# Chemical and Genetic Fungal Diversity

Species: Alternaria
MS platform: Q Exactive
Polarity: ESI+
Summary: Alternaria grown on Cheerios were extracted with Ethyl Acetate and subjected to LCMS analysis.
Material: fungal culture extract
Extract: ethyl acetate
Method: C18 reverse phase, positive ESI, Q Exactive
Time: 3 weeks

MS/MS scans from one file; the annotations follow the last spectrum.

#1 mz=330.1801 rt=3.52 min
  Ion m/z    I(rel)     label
 141.1020        99 C7H13N2O+
 144.0805      1000 C10H10N+
 145.0840        54
 156.0804       118 C11H10N+
 170.0596        84 C11H8NO+
 171.0913       163 C11H11N2+
 173.1071        41 C11H13N2+
 182.0597        95 C12H8NO+
 313.1537       105 C18H21N2O3+
#2 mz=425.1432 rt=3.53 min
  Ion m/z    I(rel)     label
  57.0337       547  C3H5O+
  95.0491       177  C6H7O+
  99.0075       248 C4H3O3+
  99.0439       300 C5H7O2+
 100.0756       228
 119.0490       172  C8H7O+
 131.0490       259  C9H7O+
 133.0646      1000  C9H9O+
 151.0726       384
 155.0336       258 C7H7O4+
 155.0489       233 C11H7O+
 157.0645       377 C11H9O+
 161.0594       347 C10H9O2+
 165.0881       885
 166.0925       203
 171.0800       417 C12H11O+
 173.0594       284 C11H9O2+
 175.0748       163 C11H11O2+
 179.0698       262 C10H11O3+
 185.0594       779 C12H9O2+
 195.0988       368
 199.0387       422 C12H7O3+
 201.0545       220 C12H9O3+
 213.0543       914 C13H9O3+
 215.0697       191 C13H11O3+
 217.0854       449 C13H13O3+
 227.0700       158 C14H11O3+
 231.0647       204 C13H11O4+
 245.0442       506 C13H9O5+
 251.9298       216
 259.0596       647 C14H11O5+
 269.0807       173
 273.0753       173 C15H13O5+
 315.0862       257 C17H15O6+
 389.1221       173 C20H21O8+
 407.1327       278 C20H23O9+
#3 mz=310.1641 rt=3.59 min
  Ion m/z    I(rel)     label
  69.0334        42  C4H5O+
  72.0807        42
  81.0697        49   C6H9+
  93.0697        32
  95.0489        39
  95.0855        34
  99.0804        34
 107.0852        44  C8H11+
 109.0647        43  C7H9O+
 119.0850        34
 120.0805        58
 139.0383        32
 139.0746        32
 150.0910       209 C9H12NO+
 151.0731        30
 166.0857        35
 167.0701        37
 168.0778       390 C9H12O3+•
 168.0991        37
 175.0748        39
 194.0806        79 C10H12NO3+
 196.0943        34
 212.9719        36
 226.9505        33
 230.9828        38
 265.1065      1000 C14H17O5+
 266.1094        79
 293.2109        78
#4 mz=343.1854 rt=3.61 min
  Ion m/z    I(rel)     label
  70.0650        99  C4H8N+
  72.0443       116 C3H6NO+
  74.0963       104 C4H12N+
  86.0962        92 C5H12N+
  97.0282        60 C5H5O2+
 101.0596        33
 102.0548       226 C4H8NO2+
 114.0547      1000 C5H8NO2+
 116.0703       159 C5H10NO2+
 126.0912        56 C7H12NO+
 130.1224        38
 146.1173       107 C7H16NO2+
 158.1172        74 C8H16NO2+
 168.1380       612 C10H18NO+
 169.1414        92
 172.0963        87 C8H14NO3+
 184.1329        37
 186.1486        49 C10H20NO2+
 212.1276        62 C11H18NO3+
 228.1244       121 C14H16N2O+•
 228.1588       559 C12H22NO3+
 229.1623       117
 230.1383       182 C11H20NO4+
 282.1692        57 C15H24NO4+
 297.1799        30
 343.1898        98 C16H27N2O6+ precursor
#5 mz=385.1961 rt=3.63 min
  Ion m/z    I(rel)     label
  86.0962        97 C5H12N+
 110.0598        53 C6H8NO+
 132.1016        69 C6H14NO2+
 137.0594       114 C8H9O2+
 154.0857        50 C8H12NO2+
 156.0650        57 C7H10NO3+
 162.0909       184 C10H12NO+
 164.1066       166 C10H14NO+
 166.0858       170 C9H12NO2+
 180.1014        51 C10H14NO2+
 182.1171        58 C10H16NO2+
 184.0964       275 C9H14NO3+
 189.1230        59 C8H17N2O3+
 190.0858        77 C11H12NO2+
 193.0967        53 C10H13N2O2+
 208.0963       139 C11H14NO3+
 209.1280        68 C11H17N2O2+
 226.1068       529 C11H16NO4+
 255.1333       177 C12H19N2O4+
 267.1333       171 C13H19N2O4+
 275.1749        85 C16H23N2O2+
 279.1331        81 C14H19N2O4+
 281.1488       186 C14H21N2O4+
 307.1639       191 C16H23N2O4+
 321.1799      1000 C17H25N2O4+
 322.1834       121
 323.1956       192 C17H27N2O4+
 325.1746       378 C16H25N2O5+
 339.1902        53 C17H27N2O5+
 341.2060       125 C17H29N2O5+
 343.1853       552 C16H27N2O6+
 344.1886        76
 349.1747        68 C18H25N2O5+
 367.1852       683 C18H27N2O6+
 368.1889        92
 385.1957       907 C18H29N2O7+ precursor
#6 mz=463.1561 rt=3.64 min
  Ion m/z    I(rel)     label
 237.0728      1000 C10H14NaO5+
 238.0762        62
 249.0728       127 C11H14NaO5+
 463.1581       519 C21H28NaO10+ precursor
#7 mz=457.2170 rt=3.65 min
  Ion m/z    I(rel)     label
  81.0711        62
  86.0976       143
 121.0296       142
 132.1016        47 C6H14NO2+
 136.0754        54 C8H10NO+
 137.0595        99 C8H9O2+
 150.0910        82 C9H12NO+
 151.0747        55 C9H11O2+
 153.0543       251 C8H9O3+
 154.0860       181 C8H12NO2+
 177.0539        76 C10H9O3+
 179.0699       150 C10H11O3+
 196.0967        62 C10H14NO3+
 197.1279        51 C10H17N2O2+
 198.1123        77 C10H16NO3+
 220.0956        47 C12H14NO3+
 234.1120        68 C13H16NO3+
 238.1066        83 C12H16NO4+
 243.1335        74 C11H19N2O4+
 252.1227        96 C13H18NO4+
 256.1173       110 C12H18NO5+
 280.1172       100 C14H18NO5+
 282.1692        82 C15H24NO4+
 298.1278      1000 C14H20NO6+
 299.1315        86
 309.1441        73 C15H21N2O5+
 327.1542       102 C15H23N2O6+
 339.1537        68 C16H23N2O6+
 353.1699        51 C17H25N2O6+
 379.1842        78
 393.2010       255 C20H29N2O6+
 395.2173        49 C20H31N2O6+
 397.1972       128 C19H29N2O7+
 415.2069       271 C19H31N2O8+
 439.2054       324 C21H31N2O8+
 457.2130       397 C21H33N2O9+ precursor
#8 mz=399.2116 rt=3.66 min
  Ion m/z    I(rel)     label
  81.0697        50   C6H9+
  86.0962        75 C5H12N+
 110.0597        67 C6H8NO+
 124.0754        49 C7H10NO+
 132.1017        47 C6H14NO2+
 136.0753        42 C8H10NO+
 137.0595        68 C8H9O2+
 150.0909        66 C9H12NO+
 154.0859       141 C8H12NO2+
 176.1066       102 C11H14NO+
 178.1222        82 C11H16NO+
 179.0697        43 C10H11O3+
 180.1015       124 C10H14NO2+
 198.1121       161 C10H16NO3+
 203.1386        60 C9H19N2O3+
 204.1014        56 C12H14NO2+
 222.1120       113 C12H16NO3+
 223.1435        48 C12H19N2O2+
 229.1543        36
 240.1224      1000 C12H18NO4+
 241.1259        88
 255.1334        38
 269.1491       135 C13H21N2O4+
 281.1490        98 C14H21N2O4+
 295.1645       110 C15H23N2O4+
 311.1951        34
 321.1797       125 C17H25N2O4+
 335.1956       404 C18H27N2O4+
 336.1991        54
 337.2111        92 C18H29N2O4+
 339.1905       202 C17H27N2O5+
 357.2010       402 C17H29N2O6+
 358.2046        56
 381.2007       408 C19H29N2O6+
 382.2043        63
 399.2133       488 C19H31N2O7+ precursor
#9 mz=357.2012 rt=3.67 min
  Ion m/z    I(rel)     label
  55.0545        54   C4H7+
  72.0807        78 C4H10N+
  84.0807       279 C5H10N+
  86.0963       272 C5H12N+
  95.0491        69  C6H7O+
  99.0440        75 C5H7O2+
 100.0755        74 C5H10NO+
 101.0597        83 C5H9O2+
 114.0548        65 C5H8NO2+
 116.0705        80 C5H10NO2+
 120.0805        49 C8H10N+
 121.0646       210  C8H9O+
 122.0679       119
 122.0962       170 C8H12N+
 128.1068       295 C7H14NO+
 136.0755        85 C8H10NO+
 164.1065        49 C10H14NO+
 166.1226        71 C10H16NO+
 170.1172       214 C9H16NO2+
 182.1173        97 C10H16NO2+
 184.1331        70 C10H18NO2+
 198.1122       290 C10H16NO3+
 200.1277       113 C10H18NO3+
 211.1440        89 C11H19N2O2+
 227.1026        51 C10H15N2O4+
 229.1544       174 C11H21N2O3+
 239.1394        75 C12H19N2O3+
 255.1709        83
 265.1913        57 C15H25N2O2+
 267.1349        58
 283.2020        80 C15H27N2O3+
 311.1953       277 C16H27N2O4+
 329.2060       129 C16H29N2O5+
 339.1924       128
 341.1496        52
 357.2020      1000 C17H29N2O6+ precursor
#10 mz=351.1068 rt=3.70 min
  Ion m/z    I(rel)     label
  55.0181        34
  81.0334        98  C5H5O+
  83.0490        80  C5H7O+
  95.0489        36
 100.1119        35
 123.0802       161 C8H11O+
 131.0490        35
 135.0440        45 C8H7O2+
 137.0231        38
 139.0388       312 C7H7O3+
 155.0489        82 C11H7O+
 157.0645        60 C11H9O+
 161.0594        56 C10H9O2+
 169.0641        36
 171.0437        75 C11H7O2+
 171.0801        40
 173.0594        69 C11H9O2+
 177.0907        42 C11H13O2+
 185.0595       102 C12H9O2+
 194.0445        34
 199.0387        82 C12H7O3+
 199.0750        38
 203.1063      1000 C13H15O2+
 213.0544        57 C13H9O3+
 217.0492        82 C12H9O4+
 227.0698        55 C14H11O3+
 231.0647       205 C13H11O4+
 241.0852        37
 243.0649        54 C14H11O4+
 245.0441       134 C13H9O5+
 247.0959       121 C14H15O4+
 259.0595       125 C14H11O5+
 269.0802        51 C16H13O4+
 287.0931        35
 315.0890        55
 333.0718        89
#11 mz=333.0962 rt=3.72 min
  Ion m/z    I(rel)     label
  55.0181       139  C3H3O+
  57.0337       123  C3H5O+
  71.0491       133  C4H7O+
  81.0334       102  C5H5O+
  99.0075       150 C4H3O3+
 105.0698       133   C8H9+
 107.0489        92  C7H7O+
 119.0489       488  C8H7O+
 129.0696       115  C10H9+
 131.0490       433  C9H7O+
 133.0646       348  C9H9O+
 143.0852       106 C11H11+
 145.0646        92 C10H9O+
 155.0488       443 C11H7O+
 157.0645       258 C11H9O+
 161.0594      1000 C10H9O2+
 162.0672       202 C10H10O2+•
 165.0543       277 C9H9O3+
 171.0440       113 C11H7O2+
 171.0800       217 C12H11O+
 173.0594       340 C11H9O2+
 183.0438       127 C12H7O2+
 185.0594       309 C12H9O2+
 199.0386       558 C12H7O3+
 201.0542       198 C12H9O3+
 211.0386       242 C13H7O3+
 213.0542       368 C13H9O3+
 217.0496        93 C12H9O4+
 223.0749       110 C15H11O2+
 229.0492       213 C13H9O4+
 231.0645       144 C13H11O4+
 245.0440       418 C13H9O5+
 251.0699       107 C16H11O3+
 257.0441       120 C14H9O5+
 269.0802       175 C16H13O4+
 333.0967       461 C17H17O7+ precursor
#12 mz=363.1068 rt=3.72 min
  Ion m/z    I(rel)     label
  95.0490       134  C6H7O+
  99.0077       124 C4H3O3+
 105.0698       207   C8H9+
 117.0697       131   C9H9+
 129.0697       176  C10H9+
 131.0490       166  C9H7O+
 133.0647       320  C9H9O+
 144.0805       336
 145.0646       287 C10H9O+
 145.1009       173 C11H13+
 147.0803       215 C10H11O+
 155.0851       156 C12H11+
 157.0645       172 C11H9O+
 159.0439       127 C10H7O2+
 159.0802       134 C11H11O+
 161.0595       279 C10H9O2+
 169.0643       163 C12H9O+
 171.0800       180 C12H11O+
 173.0956       257 C12H13O+
 175.0743       136 C11H11O2+
 183.0801       193 C13H11O+
 185.0595       193 C12H9O2+
 185.0957       154 C13H13O+
 187.0749       129 C12H11O2+
 197.0594       174 C13H9O2+
 199.0749       201 C13H11O2+
 201.0907       274 C13H13O2+
 213.0544       236 C13H9O3+
 225.0546       177 C14H9O3+
 227.0700       183 C14H11O3+
 241.0492       198 C14H9O4+
 243.0645       148 C14H11O4+
 255.0644       157 C15H11O4+
 287.0553       136 C15H11O6+
 345.0961      1000 C18H17O7+
 346.0989       124
#13 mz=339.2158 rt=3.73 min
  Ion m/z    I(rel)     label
  81.0697       389   C6H9+
  93.0697       172   C7H9+
  95.0853       253  C7H11+
  99.0438       580 C5H7O2+
  99.0802       497 C6H11O+
 105.0696       254   C8H9+
 107.0853       558  C8H11+
 109.0645       189  C7H9O+
 116.0704       157
 119.0853       389  C9H11+
 121.1009       560
 125.0958       672 C8H13O+
 127.0387       216 C6H7O3+
 133.1010       153 C10H13+
 135.1166       149 C10H15+
 137.0596       139 C8H9O2+
 145.1008       483 C11H13+
 147.1166       188 C11H15+
 157.1008       135 C12H13+
 159.1165       186 C12H15+
 161.1320      1000 C12H17+
 163.1112       281 C11H15O+
 175.1476       159 C13H19+
 185.1322       187 C14H17+
 191.1063       280 C12H15O2+
 197.1290       219
 199.1478       269
 203.1427       188 C14H19O+
 209.1164       303 C12H17O3+
 221.1527       171 C14H21O2+
 227.1426       140 C16H19O+
 245.1529       241 C16H21O2+
 285.1839       323 C19H25O2+
 303.1941       652 C19H27O3+
 321.2052       243 C19H29O4+
 339.2155       224 C19H31O5+ precursor
#14 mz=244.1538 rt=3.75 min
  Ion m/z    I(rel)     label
  69.0698        68
  70.0650       932  C4H8N+
  97.0646        33  C6H9O+
 130.0860      1000 C6H12NO2+
 131.0896        31
 166.1222        47 C10H16NO+
 184.1328       330 C10H18NO2+
 212.1276        58 C11H18NO3+
 226.1433        73 C12H20NO3+
 244.1539       245 C12H22NO4+ precursor
#15 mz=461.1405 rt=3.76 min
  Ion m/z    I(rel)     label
  72.0807        74
  81.0332        45  C5H5O+
  85.0646        78  C5H9O+
  86.0961        84
  95.0489        83  C6H7O+
  95.0853        53  C7H11+
  97.0645        49  C6H9O+
  99.0438        47 C5H7O2+
 109.0647        46  C7H9O+
 113.0595        56 C6H9O2+
 120.0806        47
 121.0284        52 C7H5O2+
 121.0647        51  C8H9O+
 123.0435        54 C7H7O2+
 123.0801       160 C8H11O+
 151.0386        95 C8H7O3+
 153.0542        71 C8H9O3+
 154.1222       102
 177.0539        50 C10H9O3+
 179.0700       107 C10H11O3+
 202.1228        68
 217.0473        88 C10H10NaO4+
 235.0572       797 C10H12NaO5+
 236.0613        52
 249.0728      1000 C11H14NaO5+
 250.0768        76
 265.1567        54 C17H22NaO+
 268.1537        73
 283.1692        73
 301.1794        55
 317.1009       120 C17H17O6+
 400.2505        96
 407.2573       106
 425.2674       186
 443.2786       124
 461.1408       847 C21H26NaO10+ precursor
#16 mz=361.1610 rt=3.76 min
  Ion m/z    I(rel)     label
  69.0698         9
  71.0490         9
  81.0696        15   C6H9+
  86.0964        14
  95.0488        17  C6H7O+
  95.0852        13  C7H11+
  97.0644        10
 107.0851        11  C8H11+
 109.0645        11  C7H9O+
 109.1011        19  C8H13+
 119.0853        12  C9H11+
 121.0645        11  C8H9O+
 121.1009        13
 123.0440        15 C7H7O2+
 133.1011        10 C10H13+
 136.0754        12
 141.0540         9
 145.1008        14 C11H13+
 147.1163        11 C11H15+
 151.0725        20 C7H12NaO2+
 157.1010        10
 163.0362       167 C7H8NaO3+
 168.0629        11
 187.1477        11 C14H19+
 188.0701        11
 203.1039       261 C11H16NaO2+
 203.1429         9
 204.1075        15
 261.1449        28 C14H22NaO3+
 268.1323        12
 315.1588        11
 325.1780        14
 343.1515       116 C18H24NaO5+
 343.1902        21
 344.1521        20
 361.1612      1000 C18H26NaO6+ precursor
#17 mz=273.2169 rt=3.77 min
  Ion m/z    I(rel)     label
  69.0699        41   C5H9+
  86.0962      1000 C5H12N+
 107.0489        83  C7H7O+
 135.0438       142 C8H7O2+
 153.0544       114
 160.1329       542 C8H18NO2+
 199.1802        37
 273.2148        64 C14H29N2O3+ precursor
#18 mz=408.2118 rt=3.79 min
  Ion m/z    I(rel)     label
  72.0807        59 C4H10N+
 114.0912        94 C6H12NO+
 120.0806      1000 C8H10N+
 121.0840        49
 130.0496        36
 249.1226       179 C13H17N2O3+
 267.1335       140 C13H19N2O4+
 390.1956        35

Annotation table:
1 (330.1801): Ion C18H24N3O3+, likely [M+H]+ of C18H23N3O3; structure open.
Candidates for C18H23N3O3 [M+H]+, with the chance of each: CC(C)CC(NC(=O)C1Cc2c([nH]c3ccccc23)CN1)C(=O)O (in silico), p=0.10; CCC(C)C(NC(=O)C1Cc2c([nH]c3ccccc23)CN1)C(=O)O (in silico), p=0.03; something else, p=0.87
2 (425.1432): Ion C20H25O10+, likely [M+H]+ of C20H24O10; structure open.
3 (310.1641): The ion is C16H24NO5+.
4 (343.1854): Level 4: C16H27N2O6+. Co-elutes with 5, which gives this ion as a fragment: possibly formed in the source.
5 (385.1961): Ion C18H29N2O7+, likely [M+H]+ of C18H28N2O7; structure open. Likely class: Carboxylic acids and derivatives.
6 (463.1561): Ion C21H28NaO10+, likely [M+Na]+ of C21H28O10; structure open. Likely class: Prenol lipids.
7 (457.2170): Ion C21H33N2O9+, likely [M+H]+ of C21H32N2O9; structure open. Likely class: Carboxylic acids and derivatives.
8 (399.2116): Ion C19H31N2O7+, likely [M+H]+ of C19H30N2O7; structure open.
9 (357.2012): The ion is C17H29N2O6+.
10 (351.1068): Tentative composition C17H19O8+.
11 (333.0962): The ion is C17H17O7+.
12 (363.1068): Ion C18H19O8+, likely [M+H]+ of C18H18O8; structure open.
13 (339.2158): The ion is C19H31O5+.
14 (244.1538): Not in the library, but it fragments like 3-hydroxypentanoyl proline (CCC(O)CC(=O)N1CCCC1C(=O)O) offset by +28.0313 = +C2H4. Formula C12H21NO4, [M+H]+. The link is tentative.
15 (461.1405): Ion C21H26NaO10+, likely [M+Na]+ of C21H26O10; structure open.
16 (361.1610): Ion C18H26NaO6+, likely [M+Na]+ of C18H26O6; structure open.
17 (273.2169): Ion C14H29N2O3+, likely [M+H]+ of C14H28N2O3; structure open. Likely class: Carboxylic acids and derivatives.
18 (408.2118): Ion C20H30N3O6+, likely [M+H]+ of C20H29N3O6; structure open. Likely class: Polypeptides.
Candidates for C20H29N3O6 [M+H]+, with the chance of each: CC(=O)NC(C(=O)NC(Cc1ccccc1)C(=O)NC(C(=O)O)C(C)O)C(C)C (in silico), p=0.15; something else, p=0.85
